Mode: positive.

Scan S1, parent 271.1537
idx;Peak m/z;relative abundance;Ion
1;55.055;23;C4H7+
2;81.070;10;C6H9+
3;83.049;15;C5H7O+
4;83.085;16;C6H11+
5;97.101;44;C7H13+
6;101.060;40;C5H9O2+
7;111.044;100;C6H7O2+
8;125.096;48;C8H13O+
9;129.055;34;C6H9O3+
10;143.107;15;C8H15O2+
11;147.065;11;C6H11O4+
12;210.185;22;
13;228.196;15;
14;253.143;14;C14H21O4+ (loss of H2O)
ID: Ion formula C14H23O5+; adduct and structure open. Retention 4.4 min.

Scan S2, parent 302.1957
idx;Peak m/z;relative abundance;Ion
1;69.070;19;C5H9+
2;81.070;13;C6H9+
3;95.085;22;C7H11+
4;100.076;19;C5H10NO+
5;111.044;20;C6H7O2+
6;115.039;19;C5H7O3+
7;128.070;40;C6H10NO2+
8;135.117;36;C10H15+
9;137.096;18;C9H13O+
10;153.127;57;C10H17O+
11;155.106;28;C9H15O2+
12;170.154;100;C10H20NO+
13;188.164;18;C10H22NO2+
14;284.185;25;C15H26NO4+ (loss of H2O)
ID: Ion formula C15H28NO5+; adduct and structure open. Retention 4.3 min.

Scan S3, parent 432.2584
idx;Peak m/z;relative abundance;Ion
1;83.085;11;C6H11+
2;95.085;16;C7H11+
3;97.101;24;C7H13+
4;107.085;19;C8H11+
5;125.096;41;C8H13O+
6;135.080;15;C9H11O+
7;153.091;14;C9H13O2+
8;159.102;10;C8H15O3+
9;170.117;100;C9H16NO2+
10;189.112;35;C9H17O4+
11;227.128;32;C12H19O4+
12;244.154;16;C12H22NO4+
13;245.138;34;C12H21O5+
14;414.249;31;C21H36NO7+ (loss of H2O)
ID: Ion formula C21H38NO8+; adduct and structure open. Retention 4.4 min.

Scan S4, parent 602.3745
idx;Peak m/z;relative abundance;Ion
1;87.044;4;C4H7O2+
2;89.060;27;C4H9O2+
3;97.101;4;
4;125.096;5;C8H13O+
5;133.086;16;C6H13O3+
6;177.112;5;C8H17O4+
7;215.128;100;C11H19O4+
8;216.131;6;
9;259.154;15;C13H23O5+
10;303.180;13;C15H27O6+
11;347.206;6;
12;391.232;3;
13;567.338;7;C27H51O12+ (loss of H2O + NH3)
ID: Ion C27H56NO13+, likely [M+NH4]+ of C27H52O13; structure open. Retention 4.3 min.
Possible structures for C27H52O13 [M+NH4]+ (probability): O=C(O)CCCCCCCC(=O)OCCOCCOCCOCCOCCOCCOCCOCCOCCO (in silico) 15%; O=C(CCCCCCCC(=O)OCCOCCOCCOCCOCCO)OCCOCCOCCOCCO (in silico) 7%; none of these 78%

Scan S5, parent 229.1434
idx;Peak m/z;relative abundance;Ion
1;81.070;15;C6H9+
2;91.054;6;C7H7+
3;105.070;9;C8H9+
4;107.085;6;C8H11+
5;119.085;8;C9H11+
6;121.101;9;C9H13+
7;123.117;14;C9H15+
8;147.117;64;C11H15+ (loss of CH6O4)
9;157.101;10;C12H13+ (loss of H8O4)
10;165.127;35;C11H17O+ (loss of CH2O2 + H2O)
11;175.112;16;C12H15O+ (loss of 3 H2O)
12;193.122;8;C12H17O2+ (loss of 2 H2O)
13;212.164;6;
14;229.143;100;C12H21O4+ (precursor)
ID: C12H20O4, seen as [M+H]+: FA 12:2;O2. (fatty acid). Retention 4.3 min.

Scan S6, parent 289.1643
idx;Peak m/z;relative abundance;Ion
1;55.054;10;C4H7+
2;69.070;40;C5H9+
3;72.044;8;
4;83.085;51;C6H11+
5;97.065;16;C6H9O+
6;111.080;39;C7H11O+
7;113.060;10;C6H9O2+
8;115.075;90;C6H11O2+
9;129.091;100;C7H13O2+
10;143.070;40;C7H11O3+
11;161.081;20;C7H13O4+
12;175.097;24;C8H15O4+
13;255.159;13;
14;271.096;13;
ID: Ion C14H25O6+, likely [M+H]+ of C14H24O6; structure open. Retention 4.3 min.

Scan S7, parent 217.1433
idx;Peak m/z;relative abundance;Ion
1;67.054;9;C5H7+
2;69.070;42;C5H9+
3;81.070;17;C6H9+
4;83.085;11;C6H11+
5;93.070;15;C7H9+
6;95.085;16;C7H11+
7;97.065;29;C6H9O+
8;107.085;20;C8H11+
9;111.117;12;C8H15+
10;135.117;100;C10H15+ (loss of CH6O4)
11;143.070;14;C7H11O3+ (loss of C4H10O)
12;153.127;71;C10H17O+ (loss of CH2O2 + H2O)
13;163.111;11;C11H15O+ (loss of 3 H2O)
14;217.143;78;C11H21O4+ (precursor)
ID: Ion formula C11H21O4+; adduct and structure open. Retention 4.3 min.

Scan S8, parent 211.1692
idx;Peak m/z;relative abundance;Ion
1;71.049;23;C4H7O+
2;81.070;21;C6H9+
3;93.070;26;C7H9+
4;95.086;30;C7H11+
5;99.044;95;C5H7O2+
6;105.033;46;
7;107.085;26;C8H11+
8;119.085;32;
9;133.101;49;C10H13+ (loss of C3H10O2)
10;135.117;100;C10H15+ (loss of C3H8O2)
11;141.091;21;C8H13O2+ (loss of C5H10)
12;149.060;95;
13;153.091;21;C9H13O2+ (loss of C4H10)
14;175.148;70;C13H19+ (loss of 2 H2O)
ID: Ion C13H23O2+, likely [M+H]+ of C13H22O2; structure open. Retention 4.4 min.

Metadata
Source given for the study: built environment
Instrument: Q Exactive
Preparation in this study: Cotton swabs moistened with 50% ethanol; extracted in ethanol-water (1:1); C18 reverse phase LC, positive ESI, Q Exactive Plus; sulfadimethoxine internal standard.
This injection: extract: 50% ethanol; setting: research building; method: C18 positive ESI Q Exactive Plus; material: metal surface swab; surface location: stair_handrail
Data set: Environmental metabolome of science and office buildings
